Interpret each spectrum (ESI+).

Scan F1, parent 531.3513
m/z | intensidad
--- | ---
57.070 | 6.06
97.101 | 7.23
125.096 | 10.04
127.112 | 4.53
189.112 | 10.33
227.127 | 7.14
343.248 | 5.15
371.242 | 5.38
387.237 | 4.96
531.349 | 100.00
No annotation. Elutes at 6.9 min.

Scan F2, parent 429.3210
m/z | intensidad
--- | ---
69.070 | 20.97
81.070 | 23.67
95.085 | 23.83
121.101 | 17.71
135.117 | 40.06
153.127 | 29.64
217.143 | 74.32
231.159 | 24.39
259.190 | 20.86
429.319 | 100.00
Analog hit: FA 18:1 | [M+H]+ | delta +146.0579 | +C6H10O4. Likely C24H44O6, observed as [M+H]+. The scaffold is a hypothesis. Elutes at 7.2 min.
Annotated peaks: m/z 69.070 C5H9+ | m/z 81.070 C6H9+ | m/z 95.085 C7H11+ | m/z 121.101 C9H13+ | m/z 135.117 C10H15+ | m/z 153.127 C10H17O+ | m/z 217.143 C11H21O4+ | m/z 231.159 C12H23O4+ | m/z 429.319 C24H45O6+ (precursor)

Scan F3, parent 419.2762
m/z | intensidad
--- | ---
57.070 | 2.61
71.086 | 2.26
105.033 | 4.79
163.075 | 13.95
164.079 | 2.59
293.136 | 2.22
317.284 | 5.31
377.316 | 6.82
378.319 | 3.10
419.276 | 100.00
Ion C23H40NaO5+, likely [M+Na]+ of C23H40O5; structure open. This ion alone may not settle the call. Elutes at 7.1 min.
Annotated peaks: m/z 57.070 C4H9+ | m/z 71.086 C5H11+ | m/z 105.033 C7H5O+ | m/z 163.075 C10H11O2+ | m/z 293.136 C14H22NaO5+ | m/z 317.284 C22H37O+ | m/z 419.276 C23H40NaO5+ (precursor)

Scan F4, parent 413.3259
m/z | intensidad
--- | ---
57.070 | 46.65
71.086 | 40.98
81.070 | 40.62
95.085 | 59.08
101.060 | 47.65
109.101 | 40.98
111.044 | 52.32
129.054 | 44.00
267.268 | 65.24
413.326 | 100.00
Ion formula probably C24H45O5+. This ion alone may not settle the call. Elutes at 8.0 min.
Annotated peaks: m/z 57.070 C4H9+ | m/z 71.086 C5H11+ | m/z 81.070 C6H9+ | m/z 95.085 C7H11+ | m/z 101.060 C5H9O2+ | m/z 109.101 C8H13+ | m/z 111.044 C6H7O2+ | m/z 129.054 C6H9O3+ | m/z 267.268 C18H35O+ | m/z 413.326 C24H45O5+ (precursor)

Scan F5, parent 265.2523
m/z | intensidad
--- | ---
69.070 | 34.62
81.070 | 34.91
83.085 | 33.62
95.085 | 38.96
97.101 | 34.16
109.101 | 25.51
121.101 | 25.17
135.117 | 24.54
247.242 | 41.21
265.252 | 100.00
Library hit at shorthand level: FA 18:1 | C18H34O2 | [M+H-H2O]+. Elutes at 7.1 min.
Annotated peaks: m/z 69.070 C5H9+ | m/z 81.070 C6H9+ | m/z 83.085 C6H11+ | m/z 95.085 C7H11+ | m/z 97.101 C7H13+ | m/z 109.101 C8H13+ | m/z 121.101 C9H13+ | m/z 135.117 C10H15+ | m/z 247.242 C18H31+ | m/z 265.252 C18H33O+ (precursor)

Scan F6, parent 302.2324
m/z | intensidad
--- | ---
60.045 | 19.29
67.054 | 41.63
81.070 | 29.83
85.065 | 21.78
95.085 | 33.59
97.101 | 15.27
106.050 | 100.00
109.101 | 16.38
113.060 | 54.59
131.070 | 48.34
Composition C16H32NO4+; not identified further. Elutes at 5.9 min.
Annotated peaks: m/z 67.054 C5H7+ | m/z 81.070 C6H9+ | m/z 85.065 C5H9O+ | m/z 95.085 C7H11+ | m/z 97.101 C7H13+ | m/z 109.101 C8H13+ | m/z 113.060 C6H9O2+ | m/z 131.070 C6H11O3+

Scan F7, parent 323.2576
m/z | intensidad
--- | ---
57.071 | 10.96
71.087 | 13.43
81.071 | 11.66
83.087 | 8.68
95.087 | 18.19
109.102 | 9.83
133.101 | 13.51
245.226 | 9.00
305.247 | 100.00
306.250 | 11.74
Composition C20H35O3+; not identified further. Elutes at 7.5 min.
Annotated peaks: m/z 133.101 C10H13+ | m/z 245.226 C18H29+ | m/z 305.247 C20H33O2+

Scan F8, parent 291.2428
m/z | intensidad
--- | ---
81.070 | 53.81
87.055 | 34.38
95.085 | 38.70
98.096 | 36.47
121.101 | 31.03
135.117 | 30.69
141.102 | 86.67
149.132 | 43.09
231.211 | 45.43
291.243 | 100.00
Ion formula probably C18H31N2O+. Elutes at 6.3 min.
Annotated peaks: m/z 81.070 C6H9+ | m/z 87.055 C3H7N2O+ | m/z 95.085 C7H11+ | m/z 98.096 C6H12N+ | m/z 121.101 C9H13+ | m/z 135.117 C10H15+ | m/z 141.102 C7H13N2O+ | m/z 149.132 C11H17+ | m/z 231.211 C17H27+ | m/z 291.243 C18H31N2O+ (precursor)

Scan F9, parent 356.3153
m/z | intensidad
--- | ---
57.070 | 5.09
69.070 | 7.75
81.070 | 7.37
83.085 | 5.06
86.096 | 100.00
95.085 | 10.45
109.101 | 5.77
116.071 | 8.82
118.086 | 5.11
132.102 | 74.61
C21H41NO3, [M+H]+, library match (level 2). SMILES C(CCCCCCCCCCC)CCC(=O)NC(CC(C)C)C(=O)O Branching and double-bond position are not determined by this spectrum. Elutes at 7.9 min.
Annotated peaks: m/z 57.070 C4H9+ | m/z 69.070 C5H9+ | m/z 81.070 C6H9+ | m/z 83.085 C6H11+ | m/z 86.096 C5H12N+ | m/z 95.085 C7H11+ | m/z 109.101 C8H13+ | m/z 118.086 C5H12NO2+ | m/z 132.102 C6H14NO2+

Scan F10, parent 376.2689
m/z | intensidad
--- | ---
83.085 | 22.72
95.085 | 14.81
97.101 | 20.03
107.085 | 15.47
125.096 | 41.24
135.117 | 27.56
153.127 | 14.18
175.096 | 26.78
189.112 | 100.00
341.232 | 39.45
Ion C19H38NO6+, likely [M+NH4]+ of C19H34O6; structure open. Elutes at 5.8 min.
Annotated peaks: m/z 83.085 C6H11+ | m/z 95.085 C7H11+ | m/z 97.101 C7H13+ | m/z 107.085 C8H11+ | m/z 125.096 C8H13O+ | m/z 135.117 C10H15+ | m/z 153.127 C10H17O+ | m/z 175.096 C8H15O4+ | m/z 189.112 C9H17O4+ | m/z 341.232 C19H33O5+

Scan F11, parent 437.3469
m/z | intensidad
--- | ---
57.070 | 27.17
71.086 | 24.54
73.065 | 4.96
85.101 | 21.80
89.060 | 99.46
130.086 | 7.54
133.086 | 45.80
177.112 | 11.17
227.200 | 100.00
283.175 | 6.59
Ion C23H49O7+, likely [M+H]+ of C23H48O7; structure open. Elutes at 6.9 min.
Annotated peaks: m/z 57.070 C4H9+ | m/z 71.086 C5H11+ | m/z 73.065 C4H9O+ | m/z 85.101 C6H13+ | m/z 89.060 C4H9O2+ | m/z 133.086 C6H13O3+ | m/z 177.112 C8H17O4+ | m/z 227.200 C14H27O2+ | m/z 283.175 C12H27O7+
Chance of each structure for C23H48O7 [M+H]+: CCCCCCCCCCCOCCOCCOCCOCCOCCOCCO: 0.47 | other: 0.53

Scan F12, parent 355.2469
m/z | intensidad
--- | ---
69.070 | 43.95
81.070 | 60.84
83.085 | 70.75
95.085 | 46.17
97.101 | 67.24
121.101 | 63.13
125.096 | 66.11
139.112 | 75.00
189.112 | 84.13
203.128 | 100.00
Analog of FA 18:2;O; mass difference +58.0055, +C2H2O2. Likely C20H34O5, observed as [M+H]+. The formula is firmer than the structure. Elutes at 6.1 min.
Annotated peaks: m/z 69.070 C5H9+ | m/z 81.070 C6H9+ | m/z 83.085 C6H11+ | m/z 95.085 C7H11+ | m/z 97.101 C7H13+ | m/z 121.101 C9H13+ | m/z 125.096 C8H13O+ | m/z 139.112 C9H15O+ | m/z 189.112 C9H17O4+

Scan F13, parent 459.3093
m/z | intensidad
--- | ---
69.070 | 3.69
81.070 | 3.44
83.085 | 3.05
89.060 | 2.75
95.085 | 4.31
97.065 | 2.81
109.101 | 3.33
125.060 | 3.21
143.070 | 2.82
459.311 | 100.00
Composition C28H43O5+; not identified further. Elutes at 7.7 min.
Annotated peaks: m/z 69.070 C5H9+ | m/z 81.070 C6H9+ | m/z 83.085 C6H11+ | m/z 95.085 C7H11+ | m/z 97.065 C6H9O+ | m/z 109.101 C8H13+ | m/z 125.060 C7H9O2+ | m/z 143.070 C7H11O3+ | m/z 459.311 C28H43O5+ (precursor)

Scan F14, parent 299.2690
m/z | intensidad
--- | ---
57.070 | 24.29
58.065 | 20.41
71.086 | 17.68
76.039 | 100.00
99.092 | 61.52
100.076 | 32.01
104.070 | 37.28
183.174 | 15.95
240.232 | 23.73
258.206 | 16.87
Ion C17H35N2O2+, likely [M+H]+ of C17H34N2O2; structure open. Elutes at 6.0 min.
Annotated peaks: m/z 57.070 C4H9+ | m/z 58.065 C3H8N+ | m/z 71.086 C5H11+ | m/z 76.039 C2H6NO2+ | m/z 99.092 C5H11N2+ | m/z 100.076 C5H10NO+ | m/z 104.070 C4H10NO2+ | m/z 183.174 C12H23O+ | m/z 240.232 C15H30NO+
Chance of each structure for C17H34N2O2 [M+H]+: CCCCCCCCCCCC(=O)NCCCNC(C)=O (in silico): 0.12 | N-(5-amino-5-oxopentyl)dodecanamide, CCCCCCCCCCCC(=O)NCCCCC(N)=O: 0.07 | other: 0.81

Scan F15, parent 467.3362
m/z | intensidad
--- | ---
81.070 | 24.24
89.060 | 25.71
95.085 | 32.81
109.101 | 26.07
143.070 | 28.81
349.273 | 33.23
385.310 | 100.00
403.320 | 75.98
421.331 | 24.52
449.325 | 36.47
Ion formula probably C27H47O6+. Elutes at 7.6 min.
Annotated peaks: m/z 81.070 C6H9+ | m/z 95.085 C7H11+ | m/z 109.101 C8H13+ | m/z 143.070 C7H11O3+ | m/z 349.273 C22H37O3+ | m/z 385.310 C26H41O2+ | m/z 403.320 C26H43O3+ | m/z 421.331 C26H45O4+ | m/z 449.325 C27H45O5+

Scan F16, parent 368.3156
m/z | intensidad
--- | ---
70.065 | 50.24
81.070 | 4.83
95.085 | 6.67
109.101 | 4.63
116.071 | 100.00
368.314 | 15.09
Level 3: related to the [M+H-H2O]+ ion of 3-hydroxyhexadecanoyl proline, CCCCCCCCCCCCCC(O)CC(=O)N1CCCC1C(=O)O, with +CH4 (+16.0313 Da). That gives C22H42NO3+. Elutes at 8.3 min.
Annotated peaks: m/z 70.065 C4H8N+ | m/z 81.070 C6H9+ | m/z 95.085 C7H11+ | m/z 109.101 C8H13+ | m/z 116.071 C5H10NO2+ | m/z 368.314 C22H42NO3+ (precursor)

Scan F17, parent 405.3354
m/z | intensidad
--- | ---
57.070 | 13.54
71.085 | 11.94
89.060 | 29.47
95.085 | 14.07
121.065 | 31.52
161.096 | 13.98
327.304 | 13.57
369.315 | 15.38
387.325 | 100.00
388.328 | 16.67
Composition C26H45O3+; not identified further. Elutes at 8.7 min.
Annotated peaks: m/z 57.070 C4H9+ | m/z 71.085 C5H11+ | m/z 95.085 C7H11+ | m/z 121.065 C8H9O+ | m/z 161.096 C11H13O+ | m/z 327.304 C24H39+ | m/z 369.315 C26H41O+ | m/z 387.325 C26H43O2+

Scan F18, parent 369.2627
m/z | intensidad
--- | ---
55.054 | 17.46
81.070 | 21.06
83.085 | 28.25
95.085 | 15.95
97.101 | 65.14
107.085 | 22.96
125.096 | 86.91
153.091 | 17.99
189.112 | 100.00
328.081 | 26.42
Ion formula probably C21H37O5+. Elutes at 6.4 min.
Annotated peaks: m/z 55.054 C4H7+ | m/z 81.070 C6H9+ | m/z 83.085 C6H11+ | m/z 95.085 C7H11+ | m/z 97.101 C7H13+ | m/z 107.085 C8H11+ | m/z 125.096 C8H13O+ | m/z 153.091 C9H13O2+ | m/z 189.112 C9H17O4+

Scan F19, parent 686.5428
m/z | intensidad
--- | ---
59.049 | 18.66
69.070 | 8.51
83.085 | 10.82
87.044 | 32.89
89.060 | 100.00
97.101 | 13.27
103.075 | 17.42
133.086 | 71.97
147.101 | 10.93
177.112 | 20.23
Ion C35H76NO11+, likely [M+NH4]+ of C35H72O11; structure open. Elutes at 7.8 min.
Annotated peaks: m/z 59.049 C3H7O+ | m/z 69.070 C5H9+ | m/z 83.085 C6H11+ | m/z 87.044 C4H7O2+ | m/z 89.060 C4H9O2+ | m/z 97.101 C7H13+ | m/z 103.075 C5H11O2+ | m/z 133.086 C6H13O3+ | m/z 147.101 C7H15O3+ | m/z 177.112 C8H17O4+

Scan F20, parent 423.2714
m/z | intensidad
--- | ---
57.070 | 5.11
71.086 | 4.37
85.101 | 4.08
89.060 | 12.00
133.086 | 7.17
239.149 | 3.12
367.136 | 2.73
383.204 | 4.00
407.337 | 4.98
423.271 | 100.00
Ion C22H40NaO6+, likely [M+Na]+ of C22H40O6; structure open. Elutes at 6.9 min.
Annotated peaks: m/z 57.070 C4H9+ | m/z 71.086 C5H11+ | m/z 85.101 C6H13+ | m/z 239.149 C10H23O6+ | m/z 423.271 C22H40NaO6+ (precursor)

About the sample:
Source given for the study: built environment
Acquired on: Q Exactive
Method: C18 positive ESI Q Exactive Plus
Surface location: door_handle_lab
Material: metal surface swab
Extract: 50% ethanol
Setting: research building
Study: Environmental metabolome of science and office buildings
